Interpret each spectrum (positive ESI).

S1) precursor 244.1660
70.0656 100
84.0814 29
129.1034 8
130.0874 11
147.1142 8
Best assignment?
The ion is C11H22N3O3+. May be an in-source fragment. Confidence 1.00. RT = 95 s.
Peak formulas, by exact mass: 84.0814: C5H10N+; 70.0656: C4H8N+

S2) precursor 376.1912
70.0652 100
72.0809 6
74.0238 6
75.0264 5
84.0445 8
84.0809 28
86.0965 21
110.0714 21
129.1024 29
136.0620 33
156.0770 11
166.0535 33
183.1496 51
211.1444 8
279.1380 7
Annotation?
C16H30N3O5S+; most likely C16H29N3O5S as [M+H]+. No structure assigned. Confidence 0.96. RT = 96 s.
Peak formulas, by exact mass: 279.1380: C11H23N2O4S+; 211.1444: C11H19N2O2+; 183.1496: C10H19N2O+; 166.0535: C5H12NO3S+; 156.0770: C6H10N3O2+; 129.1024: C6H13N2O+; 110.0714: C5H8N3+; 86.0965: C5H12N+; 84.0809: C5H10N+; 84.0445: C4H6NO+; 75.0264: C3H7S+; 74.0238: C2H4NO2+; 72.0809: C4H10N+; 70.0652: C4H8N+
Candidates for C16H29N3O5S [M+H]+, with the chance of each: CCC(C)C(NC(=O)C1CCCN1)C(=O)NC(CCS(C)=O)C(=O)O (in silico) (9%); CC(C)CC(NC(=O)C1CCCN1)C(=O)NC(CCS(C)=O)C(=O)O (in silico) (4%); something else (87%)

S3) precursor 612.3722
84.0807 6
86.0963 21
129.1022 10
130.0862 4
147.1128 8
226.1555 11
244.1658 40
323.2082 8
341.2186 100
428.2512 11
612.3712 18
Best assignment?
C28H50N7O8+; most likely C28H49N7O8 as [M+H]+. No structure assigned. Confidence 1.00. RT = 94 s.
Peak formulas, by exact mass: 612.3712: C28H50N7O8+ precursor; 428.2512: C19H34N5O6+; 244.1658: C11H22N3O3+; 226.1555: C11H20N3O2+; 147.1128: C6H15N2O2+; 130.0862: C6H12NO2+; 129.1022: C6H13N2O+; 86.0963: C5H12N+; 84.0807: C5H10N+

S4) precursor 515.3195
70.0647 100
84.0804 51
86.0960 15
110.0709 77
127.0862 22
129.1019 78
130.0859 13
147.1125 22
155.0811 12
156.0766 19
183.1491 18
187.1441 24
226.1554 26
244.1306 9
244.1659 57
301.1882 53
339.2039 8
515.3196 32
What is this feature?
C23H43N6O7+; most likely C23H42N6O7 as [M+H]+. No structure assigned. Class: Polypeptides. Confidence 0.99. RT = 97 s.
Peak formulas, by exact mass: 515.3196: C23H43N6O7+ precursor; 339.2039: C16H27N4O4+; 301.1882: C13H25N4O4+; 244.1659: C11H22N3O3+; 226.1554: C11H20N3O2+; 187.1441: C9H19N2O2+; 183.1491: C10H19N2O+; 156.0766: C6H10N3O2+; 155.0811: C7H11N2O2+; 147.1125: C6H15N2O2+; 130.0859: C6H12NO2+; 129.1019: C6H13N2O+; 127.0862: C6H11N2O+; 110.0709: C5H8N3+; 86.0960: C5H12N+; 84.0804: C5H10N+; 70.0647: C4H8N+

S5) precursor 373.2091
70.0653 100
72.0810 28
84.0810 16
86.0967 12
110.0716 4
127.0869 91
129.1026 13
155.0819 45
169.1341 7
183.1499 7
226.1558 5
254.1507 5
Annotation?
C16H29N4O6+; most likely C16H28N4O6 as [M+H]+. No structure assigned. Confidence 0.95. RT = 96 s.
Peak formulas, by exact mass: 254.1507: C12H20N3O3+; 226.1558: C11H20N3O2+; 183.1499: C10H19N2O+; 169.1341: C9H17N2O+; 155.0819: C7H11N2O2+; 129.1026: C6H13N2O+; 127.0869: C6H11N2O+; 110.0716: C5H8N3+; 86.0967: C5H12N+; 84.0810: C5H10N+; 72.0810: C4H10N+; 70.0653: C4H8N+

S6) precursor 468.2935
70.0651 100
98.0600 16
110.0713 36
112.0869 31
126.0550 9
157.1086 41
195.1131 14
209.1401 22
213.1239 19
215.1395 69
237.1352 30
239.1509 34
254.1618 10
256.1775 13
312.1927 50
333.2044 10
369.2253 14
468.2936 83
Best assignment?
C21H38N7O5+; most likely C21H37N7O5 as [M+H]+. No structure assigned. Confidence 0.96. RT = 100 s.
Peak formulas, by exact mass: 468.2936: C21H38N7O5+ precursor; 369.2253: C16H29N6O4+; 333.2044: C16H25N6O2+; 312.1927: C15H26N3O4+; 256.1775: C11H22N5O2+; 254.1618: C11H20N5O2+; 239.1509: C11H19N4O2+; 237.1352: C11H17N4O2+; 215.1395: C10H19N2O3+; 213.1239: C10H17N2O3+; 209.1401: C10H17N4O+; 195.1131: C10H15N2O2+; 157.1086: C6H13N4O+; 126.0550: C6H8NO2+; 112.0869: C5H10N3+; 110.0713: C5H8N3+; 98.0600: C5H8NO+; 70.0651: C4H8N+
Candidates for C21H37N7O5 [M+H]+, with the chance of each: CC(C)C(NC(=O)C1CCCN1C(=O)C1CCCN1C(=O)C(N)CCCNC(=N)N)C(=O)O (in silico) (21%); something else (79%)

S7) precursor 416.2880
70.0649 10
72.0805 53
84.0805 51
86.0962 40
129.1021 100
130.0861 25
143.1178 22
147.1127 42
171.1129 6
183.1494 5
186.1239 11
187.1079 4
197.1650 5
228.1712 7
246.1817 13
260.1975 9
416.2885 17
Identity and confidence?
C19H38N5O5+; most likely C19H37N5O5 as [M+H]+. No structure assigned. Class: Polypeptides. Confidence 0.98. RT = 100 s.
Peak formulas, by exact mass: 416.2885: C19H38N5O5+ precursor; 260.1975: C12H26N3O3+; 246.1817: C11H24N3O3+; 228.1712: C11H22N3O2+; 197.1650: C11H21N2O+; 187.1079: C8H15N2O3+; 186.1239: C8H16N3O2+; 183.1494: C10H19N2O+; 171.1129: C8H15N2O2+; 147.1127: C6H15N2O2+; 143.1178: C7H15N2O+; 130.0861: C6H12NO2+; 129.1021: C6H13N2O+; 86.0962: C5H12N+; 84.0805: C5H10N+; 72.0805: C4H10N+; 70.0649: C4H8N+

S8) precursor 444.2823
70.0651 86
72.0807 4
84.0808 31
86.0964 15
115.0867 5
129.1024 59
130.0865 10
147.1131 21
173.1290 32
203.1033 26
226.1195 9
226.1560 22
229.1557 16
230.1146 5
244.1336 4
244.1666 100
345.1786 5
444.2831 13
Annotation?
C20H38N5O6+; most likely C20H37N5O6 as [M+H]+. No structure assigned. Confidence 0.99. RT = 93 s.
Peak formulas, by exact mass: 444.2831: C20H38N5O6+ precursor; 345.1786: C14H25N4O6+; 244.1666: C11H22N3O3+; 244.1336: C15H18NO2+; 230.1146: C9H16N3O4+; 229.1557: C11H21N2O3+; 226.1560: C11H20N3O2+; 226.1195: C10H16N3O3+; 203.1033: C8H15N2O4+; 173.1290: C8H17N2O2+; 147.1131: C6H15N2O2+; 130.0865: C6H12NO2+; 129.1024: C6H13N2O+; 115.0867: C5H11N2O+; 86.0964: C5H12N+; 84.0808: C5H10N+; 72.0807: C4H10N+; 70.0651: C4H8N+

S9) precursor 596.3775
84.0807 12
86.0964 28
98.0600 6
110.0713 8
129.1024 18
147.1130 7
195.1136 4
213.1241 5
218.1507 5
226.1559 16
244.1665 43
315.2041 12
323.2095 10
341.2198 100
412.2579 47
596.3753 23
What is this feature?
C28H50N7O7+; most likely C28H49N7O7 as [M+H]+. No structure assigned. Class: Polypeptides. Confidence 0.98. RT = 98 s.
Peak formulas, by exact mass: 596.3753: C28H50N7O7+ precursor; 412.2579: C21H36N2O6+•; 244.1665: C11H22N3O3+; 226.1559: C11H20N3O2+; 218.1507: C9H20N3O3+; 213.1241: C10H17N2O3+; 195.1136: C10H15N2O2+; 147.1130: C6H15N2O2+; 129.1024: C6H13N2O+; 110.0713: C5H8N3+; 98.0600: C5H8NO+; 86.0964: C5H12N+; 84.0807: C5H10N+

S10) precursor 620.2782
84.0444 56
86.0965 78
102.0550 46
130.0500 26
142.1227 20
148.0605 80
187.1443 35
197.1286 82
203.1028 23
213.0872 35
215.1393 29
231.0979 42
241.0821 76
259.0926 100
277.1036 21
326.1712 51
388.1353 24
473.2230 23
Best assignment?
C25H42N5O13+; most likely C25H41N5O13 as [M+H]+. No structure assigned. Class: Polypeptides. Confidence 0.98. RT = 94 s.
Peak formulas, by exact mass: 388.1353: C15H22N3O9+; 326.1712: C15H24N3O5+; 277.1036: C10H17N2O7+; 259.0926: C10H15N2O6+; 241.0821: C10H13N2O5+; 231.0979: C9H15N2O5+; 215.1393: C10H19N2O3+; 213.0872: C9H13N2O4+; 203.1028: C8H15N2O4+; 197.1286: C10H17N2O2+; 187.1443: C9H19N2O2+; 148.0605: C5H10NO4+; 142.1227: C8H16NO+; 130.0500: C5H8NO3+; 102.0550: C4H8NO2+; 86.0965: C5H12N+; 84.0444: C4H6NO+
Candidates for C25H41N5O13 [M+H]+, with the chance of each: CC(C)CC(N)C(=O)NC(C(=O)NC(CCC(=O)O)C(=O)NC(CCC(=O)O)C(=O)NC(CCC(=O)O)C(=O)O)C(C)O (in silico) (9%); CCC(C)C(N)C(=O)NC(C(=O)NC(CCC(=O)O)C(=O)NC(CCC(=O)O)C(=O)NC(CCC(=O)O)C(=O)O)C(C)O (in silico) (4%); something else (87%)

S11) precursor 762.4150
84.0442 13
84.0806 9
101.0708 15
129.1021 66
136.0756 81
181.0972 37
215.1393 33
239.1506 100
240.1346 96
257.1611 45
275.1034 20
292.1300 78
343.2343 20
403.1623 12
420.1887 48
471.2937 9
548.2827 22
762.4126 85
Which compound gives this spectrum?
C35H56N9O10+; most likely C35H55N9O10 as [M+H]+. No structure assigned. Class: Polypeptides. Confidence 0.91. RT = 99 s.
Peak formulas, by exact mass: 762.4126: C35H56N9O10+ precursor; 548.2827: C25H38N7O7+; 257.1611: C11H21N4O3+; 240.1346: C11H18N3O3+; 239.1506: C11H19N4O2+; 215.1393: C10H19N2O3+; 181.0972: C9H13N2O2+; 136.0756: C8H10NO+; 129.1021: C6H13N2O+; 101.0708: C4H9N2O+; 84.0806: C5H10N+; 84.0442: C4H6NO+
Candidates for C35H55N9O10 [M+H]+, with the chance of each: CC(C)C(NC(=O)C1CCCN1C(=O)C(CCCCN)NC(=O)C(CCC(N)=O)NC(=O)C(CCC(N)=O)NC(=O)C(N)Cc1ccc(O)cc1)C(=O)O (in silico) (21%); something else (79%)

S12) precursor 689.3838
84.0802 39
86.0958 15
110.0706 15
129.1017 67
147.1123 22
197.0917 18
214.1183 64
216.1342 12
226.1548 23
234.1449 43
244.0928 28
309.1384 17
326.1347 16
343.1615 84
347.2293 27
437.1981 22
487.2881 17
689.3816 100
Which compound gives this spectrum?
C29H53N8O11+; most likely C29H52N8O11 as [M+H]+. No structure assigned. Class: Carboxylic acids and derivatives. Confidence 0.99. RT = 98 s.
Peak formulas, by exact mass: 689.3816: C29H53N8O11+ precursor; 326.1347: C14H20N3O6+; 309.1384: C22H17N2+; 244.0928: C9H14N3O5+; 234.1449: C9H20N3O4+; 226.1548: C11H20N3O2+; 216.1342: C9H18N3O3+; 214.1183: C9H16N3O3+; 197.0917: C9H13N2O3+; 147.1123: C6H15N2O2+; 129.1017: C6H13N2O+; 110.0706: C5H8N3+; 86.0958: C5H12N+; 84.0802: C5H10N+

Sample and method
Organism: Escherichia coli
Acquired on: Orbitrap ID-X
Preparation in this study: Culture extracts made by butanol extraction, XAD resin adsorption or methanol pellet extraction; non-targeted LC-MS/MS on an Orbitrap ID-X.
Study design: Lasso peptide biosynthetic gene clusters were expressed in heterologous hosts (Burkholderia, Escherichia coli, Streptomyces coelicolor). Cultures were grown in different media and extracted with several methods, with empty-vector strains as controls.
Medium: LB
Method: Orbitrap ID-X LC-MS/MS
Extract: XAD resin
Title: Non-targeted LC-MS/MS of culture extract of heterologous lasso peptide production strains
